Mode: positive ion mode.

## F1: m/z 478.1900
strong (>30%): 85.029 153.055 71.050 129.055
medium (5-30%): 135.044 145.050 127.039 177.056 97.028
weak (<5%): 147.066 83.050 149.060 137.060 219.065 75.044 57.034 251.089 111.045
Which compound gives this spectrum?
C20H28O12, [M+NH4]+: C1(O)C(CO)OC(Oc2ccccc2C(=O)OC)C(OC2OC(C)C(O)C(O)C2O)C1O or an isomer (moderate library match). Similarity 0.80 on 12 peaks. Elutes at 94 s.
Peak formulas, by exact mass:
- 153.055: C8H9O3+
- 147.066: C6H11O4+
- 145.050: C6H9O4+
- 129.055: C6H9O3+
- 127.039: C6H7O3+
- 111.045: C6H7O2+
- 97.028: C5H5O2+
- 85.029: C4H5O2+
- 83.050: C5H7O+
- 75.044: C3H7O2+
- 71.050: C4H7O+
- 57.034: C3H5O+

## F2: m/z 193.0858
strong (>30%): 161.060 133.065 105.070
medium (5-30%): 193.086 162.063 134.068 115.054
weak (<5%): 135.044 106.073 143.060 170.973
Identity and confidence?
Composition C11H13O3+; not identified further. Class: Phenols. May be an in-source fragment. Confidence 1.00. Elutes at 96 s.
Peak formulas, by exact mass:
- 193.086: precursor
- 161.060: C10H9O2+
- 135.044: C8H7O2+
- 133.065: C9H9O+
- 115.054: C9H7+
- 105.070: C8H9+

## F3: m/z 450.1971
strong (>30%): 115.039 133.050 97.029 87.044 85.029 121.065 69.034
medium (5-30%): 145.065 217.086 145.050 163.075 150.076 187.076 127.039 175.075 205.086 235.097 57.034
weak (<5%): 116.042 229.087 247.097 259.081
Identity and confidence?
osmanthuside H, OCC1(O)COC(OCC2OC(OCCc3ccc(O)cc3)C(O)C(O)C2O)C1O or a close isomer (C19H28O11, [M+NH4]+). Class: Phenols. Confidence 0.92. Elutes at 97 s.
Peak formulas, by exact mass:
- 259.081: C11H15O7+
- 247.097: C14H15O4+
- 235.097: C13H15O4+
- 229.087: C14H13O3+
- 217.086: C13H13O3+
- 205.086: C12H13O3+
- 187.076: C12H11O2+
- 175.075: C11H11O2+
- 163.075: C10H11O2+
- 150.076: C5H12NO4+
- 145.065: C10H9O+
- 145.050: C6H9O4+
- 133.050: C5H9O4+
- 127.039: C6H7O3+
- 121.065: C8H9O+
- 115.039: C5H7O3+
- 97.029: C5H5O2+
- 87.044: C4H7O2+
- 85.029: C4H5O2+
- 69.034: C4H5O+
- 57.034: C3H5O+

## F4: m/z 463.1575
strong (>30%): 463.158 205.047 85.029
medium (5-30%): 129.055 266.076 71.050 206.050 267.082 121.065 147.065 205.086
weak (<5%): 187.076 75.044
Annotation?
C21H28NaO10+; most likely C21H28O10 as [M+Na]+. No structure assigned. Confidence 0.93. Elutes at 98 s.
Candidates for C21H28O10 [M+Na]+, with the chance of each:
- COc1cc(C(O)C(CO)Oc2c(OC)cc(C(O)C(O)CO)cc2OC)ccc1O: 0.35
- other: 0.65
Peak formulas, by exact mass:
- 463.158: precursor
- 266.076: C11H15NaO6+•
- 205.086: C12H13O3+
- 205.047: C9H10NaO4+
- 187.076: C12H11O2+
- 147.065: C6H11O4+
- 129.055: C6H9O3+
- 121.065: C8H9O+
- 85.029: C4H5O2+
- 75.044: C3H7O2+
- 71.050: C4H7O+

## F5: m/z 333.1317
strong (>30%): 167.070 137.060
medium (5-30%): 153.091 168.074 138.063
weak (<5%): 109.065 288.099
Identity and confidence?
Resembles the [M+H]+ spectrum of Epiafzelechin Trimethyl Ether (COc1ccc(C2Oc3cc(OC)cc(OC)c3CC2O)cc1, m/z 317.1384); the precursor differs by +O. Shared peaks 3, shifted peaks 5. Formula C18H20O6, [M+H]+. Treat the relationship as a lead only. Elutes at 99 s.
Peak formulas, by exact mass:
- 167.070: C9H11O3+
- 137.060: C8H9O2+
- 109.065: C7H9O+

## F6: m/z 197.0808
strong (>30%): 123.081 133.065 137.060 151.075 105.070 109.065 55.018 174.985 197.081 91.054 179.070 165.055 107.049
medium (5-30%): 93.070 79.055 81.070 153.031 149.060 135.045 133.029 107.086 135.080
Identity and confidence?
Composition C10H13O4+; not identified further. Confidence 1.00. Elutes at 99 s.
Peak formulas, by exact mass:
- 197.081: precursor
- 179.070: C10H11O3+
- 165.055: C9H9O3+
- 151.075: C9H11O2+
- 149.060: C9H9O2+
- 137.060: C8H9O2+
- 135.080: C9H11O+
- 135.045: C8H7O2+
- 133.065: C9H9O+
- 133.029: C8H5O2+
- 123.081: C8H11O+
- 109.065: C7H9O+
- 107.086: C8H11+
- 107.049: C7H7O+
- 105.070: C8H9+
- 93.070: C7H9+
- 91.054: C7H7+
- 81.070: C6H9+
- 79.055: C6H7+
- 55.018: C3H3O+

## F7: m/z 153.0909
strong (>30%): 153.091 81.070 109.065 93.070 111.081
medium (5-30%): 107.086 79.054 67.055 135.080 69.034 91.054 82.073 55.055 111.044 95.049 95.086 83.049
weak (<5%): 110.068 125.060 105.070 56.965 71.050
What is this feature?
Composition C9H13O2+; not identified further. Confidence 1.00. Elutes at 100 s.
Peak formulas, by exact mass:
- 153.091: precursor
- 135.080: C9H11O+
- 125.060: C7H9O2+
- 111.081: C7H11O+
- 111.044: C6H7O2+
- 109.065: C7H9O+
- 107.086: C8H11+
- 105.070: C8H9+
- 95.086: C7H11+
- 95.049: C6H7O+
- 93.070: C7H9+
- 91.054: C7H7+
- 83.049: C5H7O+
- 81.070: C6H9+
- 79.054: C6H7+
- 69.034: C4H5O+
- 67.055: C5H7+
- 55.055: C4H7+

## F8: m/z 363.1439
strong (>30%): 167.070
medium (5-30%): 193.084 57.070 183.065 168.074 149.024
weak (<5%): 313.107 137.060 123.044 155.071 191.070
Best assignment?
C19H23O7+; most likely C19H22O7 as [M+H]+. No structure assigned. Confidence 0.97. Elutes at 101 s.
Candidates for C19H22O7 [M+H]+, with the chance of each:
- COc1ccc(C2COc3c(cc(O)c(OC)c3OC)C2)c(O)c1OC: 0.07
- COc1cc2c(cc1OC)C(O)C(c1ccc(OC)c(OC)c1O)CO2 (in silico): 0.04
- COc1cc(OC)c2c(c1)OC(c1cc(OC)c(O)c(OC)c1)CC2O (in silico): 0.03
- other: 0.86
Peak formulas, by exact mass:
- 313.107: C18H17O5+
- 183.065: C9H11O4+
- 167.070: C9H11O3+
- 155.071: C8H11O3+
- 149.024: C8H5O3+
- 137.060: C8H9O2+
- 123.044: C7H7O2+
- 57.070: C4H9+

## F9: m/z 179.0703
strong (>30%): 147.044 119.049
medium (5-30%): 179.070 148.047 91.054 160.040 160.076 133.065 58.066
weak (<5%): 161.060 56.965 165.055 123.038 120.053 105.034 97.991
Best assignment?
Composition C10H11O3+; not identified further. Class: Cinnamic acids and derivatives. Confidence 1.00. Elutes at 101 s.
Peak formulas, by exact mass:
- 179.070: precursor
- 165.055: C9H9O3+
- 161.060: C10H9O2+
- 147.044: C9H7O2+
- 133.065: C9H9O+
- 119.049: C8H7O+
- 91.054: C7H7+

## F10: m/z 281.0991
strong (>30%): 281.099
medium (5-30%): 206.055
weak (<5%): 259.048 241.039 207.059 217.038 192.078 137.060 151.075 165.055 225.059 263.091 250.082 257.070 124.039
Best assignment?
C12H18NaO6+; most likely C12H18O6 as [M+Na]+. No structure assigned. Confidence 0.98. Elutes at 102 s.
Peak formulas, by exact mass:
- 281.099: precursor
- 263.091: C12H16NaO5+
- 206.055: C9H11NaO4+•
- 165.055: C9H9O3+
- 151.075: C9H11O2+
- 137.060: C8H9O2+

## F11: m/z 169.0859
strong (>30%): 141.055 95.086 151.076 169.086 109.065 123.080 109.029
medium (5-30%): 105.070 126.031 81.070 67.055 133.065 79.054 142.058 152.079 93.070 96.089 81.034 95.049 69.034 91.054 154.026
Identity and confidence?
Composition C9H13O3+; not identified further. Confidence 1.00. Elutes at 102 s.
Peak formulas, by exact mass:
- 169.086: precursor
- 151.076: C9H11O2+
- 141.055: C7H9O3+
- 133.065: C9H9O+
- 126.031: C6H6O3+•
- 123.080: C8H11O+
- 109.065: C7H9O+
- 109.029: C6H5O2+
- 105.070: C8H9+
- 95.086: C7H11+
- 95.049: C6H7O+
- 93.070: C7H9+
- 91.054: C7H7+
- 81.070: C6H9+
- 81.034: C5H5O+
- 79.054: C6H7+
- 69.034: C4H5O+
- 67.055: C5H7+

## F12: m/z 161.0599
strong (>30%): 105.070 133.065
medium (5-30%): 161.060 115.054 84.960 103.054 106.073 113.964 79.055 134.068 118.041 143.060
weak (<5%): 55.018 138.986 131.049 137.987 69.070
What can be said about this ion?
Composition C10H9O2+; not identified further. Confidence 1.00. Elutes at 104 s.
Peak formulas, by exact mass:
- 161.060: precursor
- 133.065: C9H9O+
- 115.054: C9H7+
- 105.070: C8H9+
- 103.054: C8H7+
- 79.055: C6H7+
- 55.018: C3H3O+

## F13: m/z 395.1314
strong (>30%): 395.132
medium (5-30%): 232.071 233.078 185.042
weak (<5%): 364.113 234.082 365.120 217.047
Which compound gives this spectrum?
Neutral formula C17H24O9 ([M+Na]+); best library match Syringin, SMILES COc1cc(C=CCO)cc(OC)c1OC1OC(CO)C(O)C(O)C1O. Stereochemistry is not determined. (Organooxygen compounds). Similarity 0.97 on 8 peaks. Elutes at 104 s.
Peak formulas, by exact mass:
- 395.132: precursor
- 365.120: C16H22NaO8+
- 233.078: C11H14NaO4+
- 232.071: C11H13NaO4+•
- 217.047: C10H10NaO4+
- 185.042: C6H10NaO5+

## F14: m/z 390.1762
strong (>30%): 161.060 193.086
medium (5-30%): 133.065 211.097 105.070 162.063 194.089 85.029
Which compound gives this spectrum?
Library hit: Syringin; C17H24O9; [M+NH4]+; c1(OC)cc(C=CCO)cc(OC)c1OC1OC(CO)C(O)C(O)C1O. A positional isomer or stereoisomer could give the same spectrum. Elutes at 104 s.
Peak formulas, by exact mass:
- 211.097: C11H15O4+
- 193.086: C11H13O3+
- 161.060: C10H9O2+
- 133.065: C9H9O+
- 105.070: C8H9+
- 85.029: C4H5O2+

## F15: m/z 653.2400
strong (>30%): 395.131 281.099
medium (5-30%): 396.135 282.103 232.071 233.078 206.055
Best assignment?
C29H42NaO15+; most likely C29H42O15 as [M+Na]+. No structure assigned. Class: Lignan glycosides. Confidence 0.98. Elutes at 105 s.
Peak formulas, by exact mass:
- 395.131: C17H24NaO9+
- 281.099: C12H18NaO6+
- 233.078: C11H14NaO4+

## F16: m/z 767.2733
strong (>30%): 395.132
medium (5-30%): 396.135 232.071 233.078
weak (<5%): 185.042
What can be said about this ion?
Composition C34H48NaO18+; not identified further. Class: Organooxygen compounds. Confidence 0.98. Elutes at 105 s.
Peak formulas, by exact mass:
- 233.078: C11H14NaO4+
- 232.071: C11H13NaO4+•
- 185.042: C6H10NaO5+

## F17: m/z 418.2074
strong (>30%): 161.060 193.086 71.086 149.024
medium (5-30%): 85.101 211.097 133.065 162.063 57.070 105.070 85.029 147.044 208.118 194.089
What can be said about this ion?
C19H32NO9+; most likely C19H28O9 as [M+NH4]+. No structure assigned. Class: Organooxygen compounds. Confidence 0.96. Elutes at 105 s.
Candidates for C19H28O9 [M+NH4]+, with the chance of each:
- CCOCC=Cc1cc(OC)c(OC2OC(CO)C(O)C(O)C2O)c(OC)c1: 0.30
- CCOC1C(O)C(CO)OC(Oc2c(OC)cc(C=CCO)cc2OC)C1O: 0.10
- other: 0.60
Peak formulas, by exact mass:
- 211.097: C11H15O4+
- 208.118: C8H18NO5+
- 193.086: C11H13O3+
- 161.060: C10H9O2+
- 149.024: C8H5O3+
- 147.044: C9H7O2+
- 133.065: C9H9O+
- 105.070: C8H9+
- 85.101: C6H13+
- 85.029: C4H5O2+
- 71.086: C5H11+
- 57.070: C4H9+

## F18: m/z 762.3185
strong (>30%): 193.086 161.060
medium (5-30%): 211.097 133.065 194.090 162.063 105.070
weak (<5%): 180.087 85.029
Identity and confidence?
C34H52NO18+; most likely C34H48O18 as [M+NH4]+. No structure assigned. Confidence 0.99. Elutes at 106 s.
Peak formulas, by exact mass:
- 211.097: C11H15O4+
- 193.086: C11H13O3+
- 180.087: C6H14NO5+
- 161.060: C10H9O2+
- 133.065: C9H9O+
- 105.070: C8H9+

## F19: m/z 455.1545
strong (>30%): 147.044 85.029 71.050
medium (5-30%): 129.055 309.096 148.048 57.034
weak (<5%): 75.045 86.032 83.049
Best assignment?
Composition C21H27O11+; not identified further. Confidence 1.00. Elutes at 107 s.
Peak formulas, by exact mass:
- 309.096: C15H17O7+
- 147.044: C9H7O2+
- 129.055: C6H9O3+
- 85.029: C4H5O2+
- 71.050: C4H7O+
- 57.034: C3H5O+

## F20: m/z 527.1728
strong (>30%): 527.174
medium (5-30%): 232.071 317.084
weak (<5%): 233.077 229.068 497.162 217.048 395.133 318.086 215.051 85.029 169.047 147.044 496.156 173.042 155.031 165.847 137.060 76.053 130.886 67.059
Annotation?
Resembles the [M+Na]+ spectrum of 3-[4-(beta-D-Glucopyranosyloxy)-3,5-dimethoxyphenyl]-2-propen-1-yl beta-D-glucopyranoside (COc1cc(C=CCOC2OC(CO)C(O)C(O)C2O)cc(OC)c1OC1OC(CO)C(O)C(O)C1O, m/z 557.1841); the precursor differs by -CH2O. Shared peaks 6, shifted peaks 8. So [M+Na]+ of C22H32O13. The formula is firmer than the structure. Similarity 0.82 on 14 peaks. Elutes at 107 s.
Peak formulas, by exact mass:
- 527.174: precursor
- 497.162: C21H30NaO12+
- 317.084: C11H18NaO9+
- 232.071: C11H13NaO4+•
- 229.068: C8H14NaO6+
- 217.048: C10H10NaO4+
- 173.042: C5H10NaO5+
- 169.047: C6H10NaO4+
- 155.031: C5H8NaO4+
- 85.029: C4H5O2+

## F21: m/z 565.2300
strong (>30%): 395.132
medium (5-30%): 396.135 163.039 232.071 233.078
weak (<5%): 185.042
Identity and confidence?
Level 4: C32H31F3N2O4 | [M+H]+. Elutes at 108 s.
Peak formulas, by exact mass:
- 163.039: C9H7O3+

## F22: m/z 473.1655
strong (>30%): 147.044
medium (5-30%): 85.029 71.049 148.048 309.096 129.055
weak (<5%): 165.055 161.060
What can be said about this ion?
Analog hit: 1,5-anhydro-2-O-(6-O-benzoyl-alpha-L-galactopyranosyl)-D-glucitol | O=C(OCC1OC(OC2COC(CO)C(O)C2O)C(O)C(O)C1O)c1ccccc1 | [M+H]+ | delta +42.0106 | +C2H2O. (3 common, 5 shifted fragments) Likely C21H28O12, observed as [M+H]+. Treat the relationship as a lead only. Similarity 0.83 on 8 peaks. Elutes at 108 s.
Peak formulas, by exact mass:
- 309.096: C15H17O7+
- 165.055: C9H9O3+
- 147.044: C9H7O2+
- 85.029: C4H5O2+

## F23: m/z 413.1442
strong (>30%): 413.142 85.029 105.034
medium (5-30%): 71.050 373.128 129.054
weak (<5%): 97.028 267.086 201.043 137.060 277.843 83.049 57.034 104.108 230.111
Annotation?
Composition C19H25O10+; not identified further. Confidence 0.96. Elutes at 109 s.
Peak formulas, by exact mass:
- 413.142: precursor
- 267.086: C13H15O6+
- 137.060: C8H9O2+
- 129.054: C6H9O3+
- 105.034: C7H5O+
- 97.028: C5H5O2+
- 85.029: C4H5O2+
- 83.049: C5H7O+
- 71.050: C4H7O+
- 57.034: C3H5O+

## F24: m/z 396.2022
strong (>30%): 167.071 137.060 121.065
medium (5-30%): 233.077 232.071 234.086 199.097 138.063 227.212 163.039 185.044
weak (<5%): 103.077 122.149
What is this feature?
C20H30NO7+; most likely C20H26O7 as [M+NH4]+. No structure assigned. Confidence 0.94. Elutes at 110 s.
Peak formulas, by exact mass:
- 199.097: C10H15O4+
- 185.044: C8H9O5+
- 167.071: C9H11O3+
- 163.039: C9H7O3+
- 137.060: C8H9O2+
- 121.065: C8H9O+

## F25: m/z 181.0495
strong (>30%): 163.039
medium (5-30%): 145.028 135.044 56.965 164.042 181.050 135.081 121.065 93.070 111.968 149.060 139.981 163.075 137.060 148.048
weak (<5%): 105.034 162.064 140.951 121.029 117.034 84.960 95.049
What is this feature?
Composition C9H9O4+; not identified further. Confidence 1.00. Elutes at 112 s.
Peak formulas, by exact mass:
- 181.050: precursor
- 163.039: C9H7O3+
- 145.028: C9H5O2+
- 137.060: C8H9O2+
- 135.044: C8H7O2+
- 105.034: C7H5O+
- 93.070: C7H9+

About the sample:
Instrument: Q Exactive
Run type: medium control
Material: bedding
Title: ONR RatStudy
